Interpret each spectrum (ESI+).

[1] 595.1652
295.058 53 C17H11O5+
307.059 40 C18H11O5+
325.070 75 C18H13O6+
337.071 52 C19H13O6+
355.079 31 C19H15O7+
403.082 34 C16H19O12+ (C11H12O3 lost)
409.090 29
439.103 35 C16H23O14+ (C11H8O lost)
457.111 85 C23H21O10+ (C4H10O5 lost)
475.120 43 C23H23O11+ (C4H8O4 lost)
511.119 29 C26H23O11+ (CH8O4 lost)
559.146 28 C27H27O13+ (2 H2O lost)
577.159 80
595.163 100 C27H31O15+ (precursor)
Assignment: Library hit: Vicenin 2; C27H30O15; [M+H]+; O=c1cc(-c2ccc(O)cc2)oc2c(C3OC(CO)C(O)C(O)C3O)c(O)c(C3OC(CO)C(O)C(O)C3O)c(O)c12. Isomers are not excluded. Retention time: 1.7 min.

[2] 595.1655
295.059 34 C17H11O5+
325.069 52 C18H13O6+
337.068 43 C19H13O6+
379.079 29
409.092 21
415.254 26
421.092 23
457.112 75 C23H21O10+ (C4H10O5 lost)
458.114 21
475.125 37 C23H23O11+ (C4H8O4 lost)
559.146 36 C27H27O13+ (2 H2O lost)
577.155 100 C27H29O14+ (H2O lost)
578.158 35
595.165 81 C27H31O15+ (precursor)
Assignment: [M+H]+ of Vicenin 2 (C27H30O15); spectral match. O=c1cc(-c2ccc(O)cc2)oc2c(C3OC(CO)C(O)C(O)C3O)c(O)c(C3OC(CO)C(O)C(O)C3O)c(O)c12 Isomers are not excluded. Retention time: 1.8 min.

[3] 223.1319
93.066 19
105.069 33 C8H9+ (C5H10O3 lost)
109.105 27
113.022 19 C5H5O3+ (C8H14 lost)
119.088 27
121.064 59 C8H9O+ (C5H10O2 lost)
123.041 31
145.100 22 C11H13+ (C2H6O3 lost)
149.060 100 C9H9O2+ (C4H10O lost)
159.114 33
167.070 71 C9H11O3+ (C4H8 lost)
187.104 20
205.122 74 C13H17O2+ (H2O lost)
223.131 40 C13H19O3+ (precursor)
Assignment: The ion is C13H19O3+. Retention time: 1.8 min.

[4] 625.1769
319.081 24 C16H15O7+
325.064 16
337.069 15 C19H13O6+
355.082 42 C19H15O7+
421.095 17 C16H21O13+
451.102 29
469.114 21 C17H25O15+ (C11H8O lost)
487.121 65 C24H23O11+ (C4H10O5 lost)
505.136 46 C24H25O12+ (C4H8O4 lost)
559.135 19
589.152 32 C28H29O14+ (2 H2O lost)
607.164 100 C28H31O15+ (H2O lost)
608.167 47
625.178 56 C28H33O16+ (precursor)
Assignment: The ion is C28H33O16+. Retention time: 1.9 min.

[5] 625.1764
319.079 45 C16H15O7+
325.073 52 C11H17O11+
355.080 68 C19H15O7+
367.078 27 C20H15O7+
409.088 21
439.101 20
451.098 24
487.122 100 C24H23O11+ (C4H10O5 lost)
488.121 41
505.138 37
559.146 24 C27H27O13+ (CH6O3 lost)
607.168 80 C28H31O15+ (H2O lost)
608.169 46
625.171 62 C28H33O16+ (precursor)
Assignment: The ion is C28H33O16+. Retention time: 1.9 min.

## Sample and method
Organism or sample type: Citrus sinensis
MS platform: maXis 4G
Sample: extract: ethanol (100%); material: leaf
Dataset: UCR citrus Bridal Sachet 3D leaf mapping
Tags: citrus, orange, HLB, greening, leaf
